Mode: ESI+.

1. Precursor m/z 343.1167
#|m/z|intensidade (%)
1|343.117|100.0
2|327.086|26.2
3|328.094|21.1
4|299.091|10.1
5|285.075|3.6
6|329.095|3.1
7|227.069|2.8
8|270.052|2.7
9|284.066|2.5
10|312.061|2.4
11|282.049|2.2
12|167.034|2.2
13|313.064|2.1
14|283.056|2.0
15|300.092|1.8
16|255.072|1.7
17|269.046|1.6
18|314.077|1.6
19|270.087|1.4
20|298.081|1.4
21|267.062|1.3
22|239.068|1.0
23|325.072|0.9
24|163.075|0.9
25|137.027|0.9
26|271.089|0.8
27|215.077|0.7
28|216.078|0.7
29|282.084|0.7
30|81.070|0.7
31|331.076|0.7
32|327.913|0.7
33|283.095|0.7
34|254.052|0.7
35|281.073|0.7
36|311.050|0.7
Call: Formula C19H18O6, ion [M+H]+. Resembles 5,7,3',4'-Tetramethoxyflavone (COc1cc(OC)c2c(=O)cc(-c3ccc(OC)c(OC)c3)oc2c1) but not peak for peak; possibly an isomer. Retention time: 4.8 min.
Assigned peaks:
- m/z 343.117 C19H19O6+ precursor
- m/z 328.094 C18H16O6+•
- m/z 327.086 C18H15O6+ loss of CH4
- m/z 299.091 C17H15O5+ loss of C2H4O
- m/z 285.075 C16H13O5+ loss of C3H6O
- m/z 283.095 C17H15O4+ loss of C2H4O2
- m/z 270.052 C15H10O5+•
- m/z 239.068 C15H11O3+
- m/z 227.069 C14H11O3+
- m/z 167.034 C8H7O4+
- m/z 163.075 C10H11O2+

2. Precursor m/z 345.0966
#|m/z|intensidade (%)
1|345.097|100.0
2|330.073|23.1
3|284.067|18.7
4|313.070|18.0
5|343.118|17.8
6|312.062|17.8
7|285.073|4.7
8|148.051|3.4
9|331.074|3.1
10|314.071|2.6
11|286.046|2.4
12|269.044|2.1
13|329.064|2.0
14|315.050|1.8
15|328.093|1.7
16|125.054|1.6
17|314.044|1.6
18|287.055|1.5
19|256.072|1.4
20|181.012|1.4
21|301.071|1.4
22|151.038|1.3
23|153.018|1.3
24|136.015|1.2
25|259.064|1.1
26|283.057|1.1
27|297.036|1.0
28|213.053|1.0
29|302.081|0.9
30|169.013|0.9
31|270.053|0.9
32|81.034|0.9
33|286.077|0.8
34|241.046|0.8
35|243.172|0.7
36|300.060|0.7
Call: Tentative: Eupatorin (C18H16O7, [M+H]+), COc1ccc(-c2cc(=O)c3c(O)c(OC)c(OC)cc3o2)cc1O, or a close isomer. Retention time: 5.0 min.
Assigned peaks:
- m/z 345.097 C18H17O7+ precursor
- m/z 330.073 C17H14O7+•
- m/z 329.064 C17H13O7+ loss of CH4
- m/z 315.050 C16H11O7+ loss of C2H6
- m/z 313.070 C17H13O6+ loss of CH4O
- m/z 312.062 C17H12O6+•
- m/z 284.067 C16H12O5+•
- m/z 148.051 C9H8O2+•

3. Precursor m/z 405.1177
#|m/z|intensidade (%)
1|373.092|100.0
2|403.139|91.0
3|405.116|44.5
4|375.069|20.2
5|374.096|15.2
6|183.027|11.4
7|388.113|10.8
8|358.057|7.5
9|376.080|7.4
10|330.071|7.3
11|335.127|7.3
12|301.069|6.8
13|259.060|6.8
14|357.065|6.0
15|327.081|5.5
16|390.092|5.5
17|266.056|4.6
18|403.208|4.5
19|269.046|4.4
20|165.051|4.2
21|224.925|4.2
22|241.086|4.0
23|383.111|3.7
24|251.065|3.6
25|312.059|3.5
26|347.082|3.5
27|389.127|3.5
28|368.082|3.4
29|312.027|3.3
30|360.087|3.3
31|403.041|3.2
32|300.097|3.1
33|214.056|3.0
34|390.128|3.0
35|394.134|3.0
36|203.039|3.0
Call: Ion C20H21O9+, likely [M+H]+ of C20H20O9; structure open. Likely class: Flavonoids. (p = 0.94). Retention time: 5.4 min.
Assigned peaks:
- m/z 405.116 C20H21O9+ precursor
- m/z 388.113 C20H20O8+•
- m/z 375.069 C18H15O9+ loss of C2H6
- m/z 373.092 C19H17O8+ loss of CH4O
- m/z 301.069 C16H13O6+
- m/z 259.060 C14H11O5+
- m/z 241.086 C15H13O3+
- m/z 183.027 C8H7O5+

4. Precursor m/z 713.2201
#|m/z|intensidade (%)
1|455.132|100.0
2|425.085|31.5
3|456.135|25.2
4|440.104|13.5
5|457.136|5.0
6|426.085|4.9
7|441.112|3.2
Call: C26H41N4O17S+ fits the precursor and fragments; [M+H]+ of C26H40N4O17S. Structure not assigned. Retention time: 5.5 min.
Assigned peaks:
- m/z 440.104 C12H26NO14S+

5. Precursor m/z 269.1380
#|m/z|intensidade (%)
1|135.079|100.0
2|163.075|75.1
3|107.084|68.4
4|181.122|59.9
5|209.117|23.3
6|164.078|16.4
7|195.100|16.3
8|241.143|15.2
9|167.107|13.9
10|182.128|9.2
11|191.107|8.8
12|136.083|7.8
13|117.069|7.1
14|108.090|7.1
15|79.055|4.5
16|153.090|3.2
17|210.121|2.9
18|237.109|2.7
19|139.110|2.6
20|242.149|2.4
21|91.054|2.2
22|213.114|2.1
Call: The ion is C14H21O5+. (p = 1.00). Retention time: 5.5 min.
Assigned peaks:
- m/z 241.143 C13H21O4+ loss of CO
- m/z 209.117 C12H17O3+ loss of C2H4O2
- m/z 195.100 C11H15O3+ loss of C3H6O2
- m/z 191.107 C12H15O2+ loss of C2H6O3
- m/z 181.122 C11H17O2+ loss of C3H4O3
- m/z 167.107 C10H15O2+
- m/z 163.075 C10H11O2+
- m/z 135.079 C9H11O+
- m/z 117.069 C9H9+
- m/z 107.084 C8H11+
- m/z 79.055 C6H7+

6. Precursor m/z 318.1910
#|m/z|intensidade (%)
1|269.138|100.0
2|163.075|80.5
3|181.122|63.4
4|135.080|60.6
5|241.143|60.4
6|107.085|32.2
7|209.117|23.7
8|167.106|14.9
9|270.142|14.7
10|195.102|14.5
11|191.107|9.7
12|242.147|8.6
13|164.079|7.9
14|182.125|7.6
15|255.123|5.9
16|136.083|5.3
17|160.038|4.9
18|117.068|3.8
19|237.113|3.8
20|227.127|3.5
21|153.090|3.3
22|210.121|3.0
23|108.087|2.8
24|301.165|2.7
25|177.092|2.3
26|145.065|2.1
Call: Ion C15H28NO6+, likely [M+NH4]+ of C15H24O6; structure open. (p = 0.96). Retention time: 5.6 min.
Assigned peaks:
- m/z 269.138 C14H21O5+ loss of CH7NO
- m/z 241.143 C13H21O4+ loss of C2H7NO2
- m/z 209.117 C12H17O3+
- m/z 181.122 C11H17O2+
- m/z 167.106 C10H15O2+
- m/z 163.075 C10H11O2+
- m/z 160.038 C9H6NO2+
- m/z 135.080 C9H11O+
- m/z 107.085 C8H11+

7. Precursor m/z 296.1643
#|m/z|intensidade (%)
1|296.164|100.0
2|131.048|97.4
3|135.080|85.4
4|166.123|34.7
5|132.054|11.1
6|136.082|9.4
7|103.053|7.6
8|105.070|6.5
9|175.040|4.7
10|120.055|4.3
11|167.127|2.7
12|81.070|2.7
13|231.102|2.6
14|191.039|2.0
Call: The ion is C19H22NO2+. Likely class: Cinnamic acids and derivatives. (p = 1.00). Retention time: 5.7 min.
Assigned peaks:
- m/z 296.164 C19H22NO2+ precursor
- m/z 135.080 C9H11O+
- m/z 131.048 C9H7O+
- m/z 105.070 C8H9+
- m/z 103.053 C8H7+

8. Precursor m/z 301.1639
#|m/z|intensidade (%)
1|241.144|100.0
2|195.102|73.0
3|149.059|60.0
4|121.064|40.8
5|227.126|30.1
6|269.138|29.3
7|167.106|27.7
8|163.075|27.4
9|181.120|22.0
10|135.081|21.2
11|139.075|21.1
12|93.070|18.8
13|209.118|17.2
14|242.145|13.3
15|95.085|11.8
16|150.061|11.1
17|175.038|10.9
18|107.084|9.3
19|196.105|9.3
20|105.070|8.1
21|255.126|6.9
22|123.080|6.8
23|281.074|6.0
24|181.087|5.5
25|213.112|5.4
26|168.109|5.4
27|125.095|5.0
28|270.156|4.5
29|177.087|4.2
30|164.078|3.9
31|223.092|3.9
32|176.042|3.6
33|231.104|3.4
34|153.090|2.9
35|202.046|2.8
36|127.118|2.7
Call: Ion C15H25O6+, likely [M+H]+ of C15H24O6; structure open. (p = 0.97). Retention time: 5.8 min.
Assigned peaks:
- m/z 269.138 C14H21O5+ loss of CH4O
- m/z 241.144 C13H21O4+ loss of C2H4O2
- m/z 227.126 C12H19O4+ loss of C3H6O2
- m/z 213.112 C11H17O4+ loss of C4H8O2
- m/z 195.102 C11H15O3+
- m/z 167.106 C10H15O2+
- m/z 163.075 C10H11O2+
- m/z 149.059 C9H9O2+
- m/z 139.075 C8H11O2+
- m/z 125.095 C8H13O+
- m/z 123.080 C8H11O+
- m/z 121.064 C8H9O+
- m/z 107.084 C8H11+
- m/z 105.070 C8H9+
- m/z 95.085 C7H11+
- m/z 93.070 C7H9+

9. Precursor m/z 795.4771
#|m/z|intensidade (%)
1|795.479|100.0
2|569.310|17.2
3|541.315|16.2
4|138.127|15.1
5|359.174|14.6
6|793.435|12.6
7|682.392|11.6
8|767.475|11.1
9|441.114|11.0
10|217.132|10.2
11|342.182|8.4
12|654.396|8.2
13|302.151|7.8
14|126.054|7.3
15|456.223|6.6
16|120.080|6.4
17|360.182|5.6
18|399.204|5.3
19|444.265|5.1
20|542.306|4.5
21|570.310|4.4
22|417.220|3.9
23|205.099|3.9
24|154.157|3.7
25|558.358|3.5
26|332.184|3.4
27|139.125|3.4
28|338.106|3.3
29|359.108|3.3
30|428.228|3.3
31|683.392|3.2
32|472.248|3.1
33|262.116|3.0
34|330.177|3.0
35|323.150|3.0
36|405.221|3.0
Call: CC(C)CC1N=C(O)C(CC(C)C)N=C(O)C(CC(C)C)N=C(O)CN=C(O)CN=C(O)C(Cc2ccccc2)N=C(O)C2CCCN2C(=O)C2CCCN2C1=O or a close isomer (C41H62N8O8, [M+H]+). Likely class: Carboxylic acids and derivatives. (p = 0.94). Retention time: 5.8 min.
Assigned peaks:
- m/z 795.479 C41H63N8O8+ precursor
- m/z 767.475 C40H63N8O7+ loss of CO
- m/z 683.392 C39H51N6O5+
- m/z 569.310 C33H45O8+
- m/z 456.223 C23H30N5O5+
- m/z 444.265 C28H34N3O2+
- m/z 441.114 C19H17N6O7+
- m/z 359.174 C23H23N2O2+
- m/z 359.108 C15H15N6O5+
- m/z 330.177 C13H24N5O5+
- m/z 262.116 C13H16N3O3+
- m/z 217.132 C13H17N2O+
- m/z 138.127 C9H16N+
- m/z 126.054 C6H8NO2+
- m/z 120.080 C8H10N+
Possible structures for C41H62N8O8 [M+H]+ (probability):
- CC(C)CC1N=C(O)C(CC(C)C)N=C(O)C(CC(C)C)N=C(O)CN=C(O)CN=C(O)C(Cc2ccccc2)N=C(O)C2CCCN2C(=O)C2CCCN2C1=O, p=94%
- other, p=6%

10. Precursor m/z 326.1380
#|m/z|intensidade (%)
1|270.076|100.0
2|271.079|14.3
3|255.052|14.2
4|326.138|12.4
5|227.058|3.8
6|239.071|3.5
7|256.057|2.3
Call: The ion is C19H20NO4+. (p = 1.00). Retention time: 6.1 min.
Assigned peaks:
- m/z 326.138 C19H20NO4+ precursor
- m/z 270.076 C15H12NO4+ loss of C4H8
- m/z 255.052 C14H9NO4+•

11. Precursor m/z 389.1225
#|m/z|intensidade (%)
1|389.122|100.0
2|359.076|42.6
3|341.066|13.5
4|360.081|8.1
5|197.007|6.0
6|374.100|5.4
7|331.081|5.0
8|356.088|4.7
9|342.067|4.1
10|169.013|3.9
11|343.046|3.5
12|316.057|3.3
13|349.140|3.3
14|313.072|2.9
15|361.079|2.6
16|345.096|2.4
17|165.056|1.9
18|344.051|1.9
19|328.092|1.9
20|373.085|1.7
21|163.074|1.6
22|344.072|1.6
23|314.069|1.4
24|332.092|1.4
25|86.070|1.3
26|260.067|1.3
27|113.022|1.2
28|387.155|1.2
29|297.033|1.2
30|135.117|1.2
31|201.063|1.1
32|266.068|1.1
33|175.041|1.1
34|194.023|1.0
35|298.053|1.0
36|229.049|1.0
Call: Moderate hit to 5-Demethylnobiletin, c1(OC)ccc(-c2cc(=O)c3c(O)c(OC)c(OC)c(OC)c3o2)cc1OC; C20H20O8 as [M+H]+. The formula is firmer than the structure. Retention time: 6.1 min.
Assigned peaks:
- m/z 389.122 C20H21O8+ precursor
- m/z 374.100 C19H18O8+•
- m/z 359.076 C18H15O8+ loss of C2H6
- m/z 356.088 C19H16O7+•
- m/z 345.096 C18H17O7+ loss of C2H4O
- m/z 341.066 C18H13O7+ loss of C2H8O
- m/z 331.081 C17H15O7+ loss of C3H6O
- m/z 197.007 C8H5O6+
- m/z 169.013 C7H5O5+
- m/z 163.074 C10H11O2+

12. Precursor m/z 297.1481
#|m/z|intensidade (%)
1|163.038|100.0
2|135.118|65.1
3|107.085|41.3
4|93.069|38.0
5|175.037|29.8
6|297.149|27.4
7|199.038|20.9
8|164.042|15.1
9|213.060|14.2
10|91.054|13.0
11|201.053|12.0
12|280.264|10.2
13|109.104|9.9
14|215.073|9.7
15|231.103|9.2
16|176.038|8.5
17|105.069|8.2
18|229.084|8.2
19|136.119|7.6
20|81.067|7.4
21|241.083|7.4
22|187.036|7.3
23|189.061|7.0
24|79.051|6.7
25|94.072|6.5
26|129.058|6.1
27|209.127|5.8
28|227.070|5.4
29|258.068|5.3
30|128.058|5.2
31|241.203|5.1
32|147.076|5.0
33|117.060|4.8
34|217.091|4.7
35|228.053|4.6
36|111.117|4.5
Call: The ion is C19H21O3+. Likely class: Prenol lipids. (p = 1.00). Retention time: 6.1 min.
Assigned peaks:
- m/z 297.149 C19H21O3+ precursor
- m/z 229.084 C14H13O3+ loss of C5H8
- m/z 227.070 C14H11O3+ loss of C5H10
- m/z 201.053 C12H9O3+ loss of C7H12
- m/z 199.038 C12H7O3+ loss of C7H14
- m/z 175.037 C10H7O3+
- m/z 163.038 C9H7O3+
- m/z 111.117 C8H15+
- m/z 107.085 C8H11+
- m/z 105.069 C8H9+
- m/z 93.069 C7H9+
- m/z 91.054 C7H7+

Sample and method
Sample origin: Citrus sinensis
Acquired on: maXis 4G
Preparation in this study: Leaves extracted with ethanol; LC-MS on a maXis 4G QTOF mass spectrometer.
Method: maXis 4G LC-MS
Extract: ethanol
Material: leaf
Project: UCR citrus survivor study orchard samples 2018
